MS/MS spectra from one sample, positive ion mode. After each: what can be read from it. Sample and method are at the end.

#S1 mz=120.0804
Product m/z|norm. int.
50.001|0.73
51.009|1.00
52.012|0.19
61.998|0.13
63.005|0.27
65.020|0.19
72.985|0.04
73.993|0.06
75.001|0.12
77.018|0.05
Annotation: The ion is C8H10N+. Estimated probability 0.99. RT 1.3 min.
Annotated peaks: m/z 50.001 C3N+ (C5H10 lost)

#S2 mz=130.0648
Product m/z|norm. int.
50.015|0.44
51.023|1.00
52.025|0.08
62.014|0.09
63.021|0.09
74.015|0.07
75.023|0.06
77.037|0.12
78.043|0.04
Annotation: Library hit: Quinoline; C9H7N; [M+H]+; c1ccc2ncccc2c1. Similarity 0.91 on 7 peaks. RT 1.3 min.
Annotated peaks: m/z 77.037 C6H5+ phenyl; m/z 63.021 C5H3+ (C4H5N lost); m/z 51.023 C4H3+ (C5H5N lost)

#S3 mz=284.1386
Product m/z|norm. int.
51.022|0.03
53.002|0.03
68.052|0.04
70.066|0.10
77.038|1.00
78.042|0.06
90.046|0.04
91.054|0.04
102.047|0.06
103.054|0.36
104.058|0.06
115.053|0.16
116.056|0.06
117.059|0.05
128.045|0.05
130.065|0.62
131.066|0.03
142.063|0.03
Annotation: Level 3: C16H17N3O2 | [M+H]+ | cyclo(L-Trp-L-Pro) or isomer | O=C1NC(Cc2c[nH]c3ccccc23)C(=O)N2CCCC12. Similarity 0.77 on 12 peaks. RT 1.3 min.
Annotated peaks: m/z 130.065 C9H8N+; m/z 128.045 C4H6N3O2+; m/z 115.053 C9H7+; m/z 103.054 C8H7+; m/z 91.054 C7H7+; m/z 77.038 C6H5+; m/z 70.066 C4H8N+; m/z 51.022 C4H3+

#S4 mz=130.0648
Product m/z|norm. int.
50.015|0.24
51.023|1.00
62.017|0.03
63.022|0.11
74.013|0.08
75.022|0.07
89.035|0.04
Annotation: [M+H]+ of Quinoline (C9H7N); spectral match. c1ccc2ncccc2c1. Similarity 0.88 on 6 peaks. Possibly an in-source product of S3. RT 1.3 min.
Annotated peaks: m/z 63.022 C5H3+ (C4H5N lost); m/z 51.023 C4H3+ (C5H5N lost)

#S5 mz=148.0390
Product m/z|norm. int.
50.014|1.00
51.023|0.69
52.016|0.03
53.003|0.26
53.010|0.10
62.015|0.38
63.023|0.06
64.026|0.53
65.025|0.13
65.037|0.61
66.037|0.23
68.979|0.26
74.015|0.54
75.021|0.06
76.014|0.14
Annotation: The ion is C8H6NO2+. Estimated probability 0.98. RT 1.3 min.
Annotated peaks: m/z 65.037 C5H5+ (C3HNO2 lost); m/z 63.023 C5H3+ (C3H3NO2 lost); m/z 53.003 C3HO+ (C5H5NO lost); m/z 51.023 C4H3+ (C4H3NO2 lost)

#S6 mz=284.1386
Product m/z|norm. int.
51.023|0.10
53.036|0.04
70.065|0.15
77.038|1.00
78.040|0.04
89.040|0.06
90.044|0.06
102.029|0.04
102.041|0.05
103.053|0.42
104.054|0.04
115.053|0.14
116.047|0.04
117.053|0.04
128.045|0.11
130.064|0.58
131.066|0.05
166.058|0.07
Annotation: Level 3: C16H17N3O2 | [M+H]+ | cyclo(L-Trp-L-Pro) or isomer | O=C1NC(Cc2c[nH]c3ccccc23)C(=O)N2CCCC12. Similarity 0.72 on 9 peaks. RT 1.3 min.
Annotated peaks: m/z 130.064 C9H8N+; m/z 128.045 C4H6N3O2+; m/z 115.053 C9H7+; m/z 103.053 C8H7+; m/z 89.040 C7H5+; m/z 77.038 C6H5+; m/z 70.065 C4H8N+; m/z 51.023 C4H3+

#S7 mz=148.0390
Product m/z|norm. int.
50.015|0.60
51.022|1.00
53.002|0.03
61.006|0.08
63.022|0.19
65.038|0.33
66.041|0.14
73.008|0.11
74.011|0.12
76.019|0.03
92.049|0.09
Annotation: The ion is C8H6NO2+. Estimated probability 0.97. RT 1.3 min.
Annotated peaks: m/z 92.049 C6H6N+ (C2O2 lost); m/z 65.038 C5H5+ (C3HNO2 lost); m/z 63.022 C5H3+ (C3H3NO2 lost); m/z 51.022 C4H3+ (C4H3NO2 lost)

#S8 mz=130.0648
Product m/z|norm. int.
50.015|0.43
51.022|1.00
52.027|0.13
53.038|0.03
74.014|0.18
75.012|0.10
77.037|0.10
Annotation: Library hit: Quinoline; C9H7N; [M+H]+; c1ccc2ncccc2c1. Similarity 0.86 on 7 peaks. May be an in-source fragment of S3. RT 1.3 min.
Annotated peaks: m/z 77.037 C6H5+ phenyl; m/z 51.022 C4H3+ (C5H5N lost)

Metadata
Organism or sample type: Antarctic bacteria
Instrument: Agilent QTOF
Medium: M2
Dataset: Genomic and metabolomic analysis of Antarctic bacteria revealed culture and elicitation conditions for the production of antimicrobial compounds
Keywords: Metabolome, Antarctic, Bacteria
Accession: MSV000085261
